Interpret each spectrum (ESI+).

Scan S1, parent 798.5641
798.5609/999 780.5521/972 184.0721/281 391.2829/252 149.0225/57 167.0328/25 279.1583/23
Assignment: Ion C44H81NO9P+, likely [M+H]+ of C44H80NO9P; structure open. Likely class: Glycerophospholipids. Elutes at 239 s.
Peaks:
  149.0225 = C8H5O3+
  184.0721 = C5H15NO4P+
  391.2829 = C24H39O4+
  780.5521 = C44H79NO8P+ (H2O lost)
  798.5609 = precursor

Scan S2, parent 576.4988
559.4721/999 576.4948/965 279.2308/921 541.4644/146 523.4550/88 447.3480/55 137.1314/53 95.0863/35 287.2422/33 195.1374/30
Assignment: Ion C36H66NO4+, likely [M+NH4]+ of C36H62O4; structure open. Elutes at 238 s.
Peaks:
  137.1314 = C10H17+
  279.2308 = C18H31O2+
  447.3480 = C28H47O4+
  559.4721 = C36H63O4+ (NH3 lost)
  576.4948 = precursor

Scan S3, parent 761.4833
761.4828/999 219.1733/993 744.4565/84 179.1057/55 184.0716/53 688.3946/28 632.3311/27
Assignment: No annotation. Elutes at 246 s.

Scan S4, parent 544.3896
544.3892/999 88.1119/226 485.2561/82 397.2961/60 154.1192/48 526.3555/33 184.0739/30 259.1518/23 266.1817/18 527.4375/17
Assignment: Unknown. Elutes at 228 s.

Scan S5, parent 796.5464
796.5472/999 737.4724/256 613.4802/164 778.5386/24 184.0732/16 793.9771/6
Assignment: Lipid PC 34:2;O (C42H80NO9P, [M+Na]+); chains and positions are not fixed. Elutes at 266 s.
Peaks:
  737.4724 = C39H71NaO9P+ (C3H9N lost)
  778.5386 = C42H78NNaO8P+ (H2O lost)
  796.5472 = precursor

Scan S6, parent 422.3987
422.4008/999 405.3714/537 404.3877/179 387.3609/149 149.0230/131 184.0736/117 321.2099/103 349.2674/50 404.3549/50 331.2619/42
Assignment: Ion formula C27H52NO2+; adduct and structure open. Elutes at 256 s.
Peaks:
  387.3609 = C27H47O+ (H2O + NH3 lost)
  404.3877 = C27H50NO+ (H2O lost)
  405.3714 = C27H49O2+ (NH3 lost)
  422.4008 = precursor

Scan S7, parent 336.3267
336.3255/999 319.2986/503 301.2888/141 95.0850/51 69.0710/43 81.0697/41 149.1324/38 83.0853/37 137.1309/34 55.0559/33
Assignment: Ion formula C22H42NO+; adduct and structure open. Elutes at 232 s.
Peaks:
  81.0697 = C6H9+
  83.0853 = C6H11+
  95.0850 = C7H11+
  149.1324 = C11H17+
  301.2888 = C22H37+ (H2O + NH3 lost)
  319.2986 = C22H39O+ (NH3 lost)
  336.3255 = precursor

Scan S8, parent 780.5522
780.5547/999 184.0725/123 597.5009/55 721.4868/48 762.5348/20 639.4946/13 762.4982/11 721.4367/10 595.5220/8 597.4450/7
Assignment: phosphatidylcholine; PC 36:5; C44H78NO8P; [M+H]+. Elutes at 264 s.
Peaks:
  184.0725 = C5H15NO4P+
  595.5220 = C37H72O3P+
  597.4450 = C31H66O8P+
  780.5547 = precursor

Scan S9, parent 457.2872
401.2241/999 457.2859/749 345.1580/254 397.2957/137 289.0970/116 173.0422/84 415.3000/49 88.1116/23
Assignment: No confident match or formula. Elutes at 228 s.

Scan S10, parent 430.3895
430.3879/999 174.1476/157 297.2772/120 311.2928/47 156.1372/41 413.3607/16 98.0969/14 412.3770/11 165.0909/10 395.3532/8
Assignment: Ion C25H52NO4+, likely [M+H]+ of C25H51NO4; structure open. Likely class: Fatty Acyls. Elutes at 258 s.
Chance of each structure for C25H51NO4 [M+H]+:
  CCCCCCCCCCCCCCCC(=O)OC(C)CN(CC(C)O)CC(C)O (in silico): 0.17
  other: 0.83
Peaks:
  98.0969 = C6H12N+
  156.1372 = C9H18NO+
  165.0909 = C10H13O2+
  174.1476 = C9H20NO2+
  297.2772 = C19H37O2+
  311.2928 = C20H39O2+
  395.3532 = C25H47O3+ (H2O + NH3 lost)
  412.3770 = C25H50NO3+ (H2O lost)
  413.3607 = C25H49O4+ (NH3 lost)
  430.3879 = precursor

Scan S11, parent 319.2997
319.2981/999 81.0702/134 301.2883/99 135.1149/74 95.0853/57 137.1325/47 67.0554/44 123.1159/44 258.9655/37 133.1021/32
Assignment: Ion formula C22H39O+; adduct and structure open. Elutes at 232 s.
Peaks:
  81.0702 = C6H9+
  95.0853 = C7H11+
  123.1159 = C9H15+
  137.1325 = C10H17+
  301.2883 = C22H37+ (H2O lost)
  319.2981 = precursor

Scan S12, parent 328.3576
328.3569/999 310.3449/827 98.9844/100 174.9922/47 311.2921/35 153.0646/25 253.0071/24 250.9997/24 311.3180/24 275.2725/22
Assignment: Ion C21H46NO+, likely [M+H]+ of C21H45NO; structure open. Elutes at 242 s.
Peaks:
  310.3449 = C21H44N+ (H2O lost)
  328.3569 = precursor

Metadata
Organism: Homo sapiens
Strain: Huh7 Lok cell line
Method: QTOF positive mode
Genotype: GCKR wild type overexpression
Dose: 200 uM
Treatment: oleic acid
Material: cells
Time: 24 h
Medium: delipidated serum DMEM
Title: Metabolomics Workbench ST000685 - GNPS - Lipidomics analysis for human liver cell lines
